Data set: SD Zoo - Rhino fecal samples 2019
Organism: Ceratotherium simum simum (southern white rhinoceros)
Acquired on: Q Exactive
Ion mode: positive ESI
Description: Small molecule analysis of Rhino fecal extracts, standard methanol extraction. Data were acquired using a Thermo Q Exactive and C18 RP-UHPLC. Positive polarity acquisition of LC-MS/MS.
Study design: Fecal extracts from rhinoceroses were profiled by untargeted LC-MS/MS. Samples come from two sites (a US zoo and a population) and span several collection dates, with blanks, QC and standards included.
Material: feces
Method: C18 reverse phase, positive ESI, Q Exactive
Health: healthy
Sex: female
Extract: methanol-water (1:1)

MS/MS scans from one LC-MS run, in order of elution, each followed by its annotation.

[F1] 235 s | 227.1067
227.1068|35% (precursor)
212.0833|9%
209.0970|11% (C15H13O+ (H2O lost))
199.9050|5%
181.1007|10% (C14H13+ (CH2O2 lost))
133.0648|96% (C9H9O+ (C6H6O lost))
123.1027|5%
121.0651|8% (C8H9O+)
119.0492|100% (C8H7O+)
109.0648|6% (C7H9O+)
107.0862|5% (C8H11+)
107.0492|21% (C7H7O+)
105.0698|53% (C8H9+)
91.0543|40% (C7H7+)
90.9767|20%
76.1056|4%
56.9654|4%
Result: Composition C15H15O2+; not identified further.

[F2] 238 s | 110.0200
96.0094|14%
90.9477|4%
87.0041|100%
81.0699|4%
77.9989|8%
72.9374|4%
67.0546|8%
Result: Not annotated.

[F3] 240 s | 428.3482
428.3488|100% (precursor)
411.3231|32% (C23H43N2O4+ (NH3 lost))
299.2410|8%
298.2376|84% (C17H32NO3+)
280.2274|7% (C17H30NO2+)
188.1768|3%
114.0916|10% (C6H12NO+)
Result: C23H46N3O4+; most likely C23H45N3O4 as [M+H]+. No structure assigned.
Possible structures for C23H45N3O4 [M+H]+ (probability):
- CC(=O)NCCCCNCCCNC(=O)CCCCCCCCCCCCC(=O)O (in silico) 0.20
- CC(=O)NCCCNCCCCNC(=O)CCCCCCCCCCCCC(=O)O (in silico) 0.04
- none of these 0.76

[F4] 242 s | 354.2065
354.2063|100% (precursor)
339.1823|1%
322.1799|2% (C21H24NO2+ (CH4O lost))
308.1400|1%
307.1566|1%
292.1400|2%
291.1380|16% (C20H19O2+ (C2H9NO lost))
276.1138|1%
269.1175|5% (C17H17O3+ (C5H11N lost))
267.1030|1%
263.1063|4%
260.1200|2% (C19H16O+•)
259.1117|1% (C19H15O+ (C3H13NO2 lost))
255.1006|1%
254.0935|1%
239.1066|1% (C16H15O2+)
238.0978|1%
237.0910|1% (C16H13O2+)
98.0965|14% (C6H12N+)
84.0809|6% (C5H10N+)
74.0602|1% (C3H8NO+)
70.0655|3% (C4H8N+)
Result: Composition C22H28NO3+; not identified further.

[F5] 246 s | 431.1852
431.1873|5% (precursor)
413.1769|11%
337.1443|5% (C21H21O4+ (C6H6O lost))
319.1319|10%
301.1233|4% (C21H17O2+)
281.1179|9% (C18H17O3+)
275.1062|9% (C19H15O2+)
265.1235|9%
239.1068|15% (C16H15O2+)
171.0803|11% (C12H11O+)
145.0650|21% (C10H9O+)
134.0686|6%
133.0648|100% (C9H9O+)
121.0647|7% (C8H9O+)
107.0490|17% (C7H7O+)
105.0701|5% (C8H9+)
Result: Composition C27H27O5+; not identified further.

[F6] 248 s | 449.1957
413.1759|7% (C27H25O4+ (2 H2O lost))
337.1422|4%
319.1339|8% (C21H19O3+)
275.1063|6% (C19H15O2+)
265.1222|7% (C18H17O2+)
239.1074|9% (C16H15O2+)
171.0802|16% (C12H11O+)
145.0646|19% (C10H9O+)
134.0682|4%
133.0649|100% (C9H9O+)
121.0640|4% (C8H9O+)
107.0493|16% (C7H7O+)
105.0699|5% (C8H9+)
Result: Composition C27H29O6+; not identified further.

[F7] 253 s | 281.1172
281.1176|23% (precursor)
263.1062|20% (C18H15O2+ (H2O lost))
253.0863|7% (C16H13O3+ (C2H4 lost))
245.0963|10% (C18H13O+ (2 H2O lost))
239.0704|70% (C15H11O3+ (C3H6 lost))
238.0397|8%
233.9420|9%
190.9122|7%
159.0448|7% (C10H7O2+)
133.0648|100% (C9H9O+)
115.0866|25%
107.0495|7% (C7H7O+)
61.9843|5%
52.9088|5%
Result: Composition C18H17O3+; not identified further.

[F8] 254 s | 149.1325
149.1326|100% (precursor)
132.0031|8%
131.0490|20%
122.0194|24%
121.1012|31% (C9H13+ (C2H4 lost))
121.0646|14%
121.0285|12%
107.0856|49% (C8H11+ (C3H6 lost))
105.0699|9% (C8H9+ (C3H8 lost))
103.0542|14%
95.0855|6% (C7H11+ (C4H6 lost))
93.0699|70% (C7H9+ (C4H8 lost))
91.0543|8% (C7H7+ (C4H10 lost))
81.0699|29% (C6H9+ (C5H8 lost))
79.0544|19% (C6H7+ (C5H10 lost))
69.0702|8% (C5H9+ (C6H8 lost))
67.0545|8% (C5H7+ (C6H10 lost))
65.0389|7% (C5H5+ (C6H12 lost))
Result: Composition C11H17+; not identified further.

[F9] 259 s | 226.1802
226.1803|100% (precursor)
208.1688|6% (C13H22NO+ (H2O lost))
198.1855|15% (C12H24NO+ (CO lost))
181.1763|6%
181.1588|14% (C12H21O+ (CH3NO lost))
180.1748|98% (C12H22N+ (CH2O2 lost))
173.1325|9% (C13H17+ (2 H2O + NH3 lost))
163.1480|53% (C12H19+ (CH5NO2 lost))
138.1283|6% (C9H16N+ (C4H8O2 lost))
135.1158|7%
131.0856|7% (C10H11+ (C3H13NO2 lost))
124.1121|9% (C8H14N+)
123.1170|7% (C9H15+)
121.9571|6%
121.1015|20% (C9H13+)
114.0911|9% (C6H12NO+)
111.0805|13% (C7H11O+)
110.0966|7% (C7H12N+)
107.0856|24% (C8H11+)
100.0757|7% (C5H10NO+)
97.1013|25% (C7H13+)
97.0648|10% (C6H9O+)
95.0856|24% (C7H11+)
93.0701|17% (C7H9+)
90.9769|26%
86.0603|7% (C4H8NO+)
85.0650|6% (C5H9O+)
83.0857|34% (C6H11+)
81.0701|33% (C6H9+)
71.0858|7% (C5H11+)
69.0702|15% (C5H9+)
67.0548|13% (C5H7+)
57.0703|9% (C4H9+)
55.0548|9% (C4H7+)
Result: Composition C13H24NO2+; not identified further.
Possible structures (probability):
- 13-amino-13-oxotridecanoic acid, NC(=O)CCCCCCCCCCCC(=O)O as [M+H-H2O]+ (in silico) 0.09
- azacyclotetradecane-2,14-dione, O=C1CCCCCCCCCCCC(=O)N1 as [M+H]+ 0.03
- 12-(methylamino)-12-oxododecanoic acid, CNC(=O)CCCCCCCCCCC(=O)O as [M+H-H2O]+ 0.03
- none of these 0.85

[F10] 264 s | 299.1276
299.1277|12% (precursor)
282.1203|5%
281.1169|45% (C18H17O3+ (H2O lost))
266.0930|5%
263.1072|6% (C18H15O2+ (2 H2O lost))
254.0903|8%
253.1219|15% (C17H17O2+ (CH2O2 lost))
253.0860|100% (C16H13O3+ (C2H6O lost))
240.0765|14%
239.0706|18% (C15H11O3+ (C3H8O lost))
235.8306|5%
235.1125|7% (C17H15O+ (CH2O2 + H2O lost))
187.0733|4%
157.9924|5%
121.0287|11% (C7H5O2+)
119.0854|4% (C9H11+)
119.0491|8% (C8H7O+)
107.0494|7% (C7H7O+)
Result: C18H19O4+; most likely C18H18O4 as [M+H]+. No structure assigned.
Possible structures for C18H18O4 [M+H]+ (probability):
- 4-[5-(3-hydroxypropyl)-7-methoxy-1-benzofuran-2-yl]phenol, COc1cc(CCCO)cc2cc(-c3ccc(O)cc3)oc12 0.11
- Cc1c(-c2ccc(O)cc2)oc2c(O)cc(CC(C)O)cc12 (in silico) 0.07
- none of these 0.82

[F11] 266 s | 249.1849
249.1849|100% (precursor)
231.1745|13% (C16H23O+ (H2O lost))
203.1810|9%
153.0912|8% (C9H13O2+ (C7H12 lost))
151.1121|9% (C10H15O+ (C6H10O lost))
149.1330|9% (C11H17+)
147.1171|11% (C11H15+)
137.0956|12% (C9H13O+)
135.1165|26% (C10H15+)
133.1010|8% (C10H13+)
121.1012|69% (C9H13+)
119.0849|8% (C9H11+)
107.0854|31% (C8H11+)
103.9119|7%
95.0857|19% (C7H11+)
93.0697|39% (C7H9+)
91.0543|13% (C7H7+)
83.0857|13% (C6H11+)
81.0702|20% (C6H9+)
79.0544|15% (C6H7+)
78.0027|7%
67.0546|12% (C5H7+)
Result: Composition C16H25O2+; not identified further.

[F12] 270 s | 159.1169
159.1169|100% (precursor)
146.9619|3%
144.0925|2%
132.0896|2%
131.0855|39% (C10H11+ (C2H4 lost))
128.9507|6%
117.0699|25% (C9H9+ (C3H6 lost))
107.9501|2%
105.0699|7% (C8H9+ (C4H6 lost))
91.0541|7% (C7H7+ (C5H8 lost))
90.9765|6%
90.9480|2%
81.0700|4% (C6H9+ (C6H6 lost))
79.0544|2% (C6H7+ (C6H8 lost))
55.9348|5%
Result: Composition C12H15+; not identified further.

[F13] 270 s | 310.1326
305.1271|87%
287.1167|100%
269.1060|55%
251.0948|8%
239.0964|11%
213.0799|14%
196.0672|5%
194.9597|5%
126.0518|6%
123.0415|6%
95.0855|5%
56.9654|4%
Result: Not annotated.

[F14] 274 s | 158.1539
158.1540|100% (precursor)
102.0914|42% (C5H12NO+ (C4H8 lost))
90.9766|2%
57.0704|11% (C4H9+)
Result: C9H20NO+; most likely C9H19NO as [M+H]+. No structure assigned.

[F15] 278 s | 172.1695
172.1694|63% (precursor)
150.0144|38%
148.9770|12%
132.0036|7%
130.9664|6%
125.9609|5%
122.0192|19%
71.0858|27% (C5H11+)
60.0448|100% (C2H6NO+)
57.0704|29% (C4H9+)
Result: C10H22NO+; most likely C10H21NO as [M+H]+. No structure assigned.
Possible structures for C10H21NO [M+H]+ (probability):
- N-octan-3-ylacetamide, CCCCCC(CC)NC(C)=O 0.10
- none of these 0.90

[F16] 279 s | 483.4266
483.4265|100% (precursor)
466.4029|3%
420.3589|8% (C25H46N3O2+ (C2H9NO lost))
396.3474|8% (C24H46NO3+ (C3H9N3 lost))
378.3367|12% (C24H44NO2+)
358.1807|2%
293.3605|3%
115.0867|2% (C5H11N2O+)
114.1025|8% (C5H12N3+)
88.9902|2%
72.0810|10% (C4H10N+)
70.9889|2%
Result: C27H55N4O3+; most likely C27H54N4O3 as [M+H]+. No structure assigned.
Possible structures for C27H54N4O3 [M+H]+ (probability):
- N=C(N)NCCCCNC(=O)CCCCCCCCCCCCCCCCCCCCC(=O)O (in silico) 0.13
- CN(C)C(=N)NCCCCNC(=O)CCCCCCCCCCCCCCCCCCC(=O)O (in silico) 0.08
- none of these 0.79

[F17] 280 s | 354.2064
354.2064|100% (precursor)
322.1789|2%
306.1581|3%
305.1534|20% (C21H21O2+ (CH7NO lost))
302.7927|2%
290.1305|3% (C20H18O2+•)
284.1347|4%
283.1332|21% (C18H19O3+ (C4H9N lost))
281.1166|3% (C18H17O3+ (C4H11N lost))
277.1218|2% (C19H17O2+ (C3H11NO lost))
274.1349|4% (C20H18O+•)
273.1274|2% (C20H17O+ (C2H11NO2 lost))
271.1325|3% (C17H19O3+ (C5H9N lost))
270.1238|2%
269.9331|2%
269.1153|4%
268.1099|6% (C17H16O3+•)
254.0944|2%
252.1128|2%
251.1061|3% (C17H15O2+)
194.1817|1%
137.0596|2% (C8H9O2+)
84.0808|13% (C5H10N+)
75.0038|2%
70.0654|7% (C4H8N+)
68.9574|1%
60.0449|2% (C2H6NO+)
59.0284|1%
56.0500|2% (C3H6N+)
54.0728|1%
Result: Composition C22H28NO3+; not identified further.

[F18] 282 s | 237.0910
237.0910|100% (precursor)
219.0809|76% (C16H11O+ (H2O lost))
209.0963|13% (C15H13O+ (CO lost))
195.1701|8%
191.0853|22% (C15H11+ (CH2O2 lost))
190.9856|7%
144.0567|29% (C10H8O+•)
143.0494|10% (C10H7O+ (C6H6O lost))
136.0840|8%
119.8879|7%
Result: Composition C16H13O2+; not identified further.
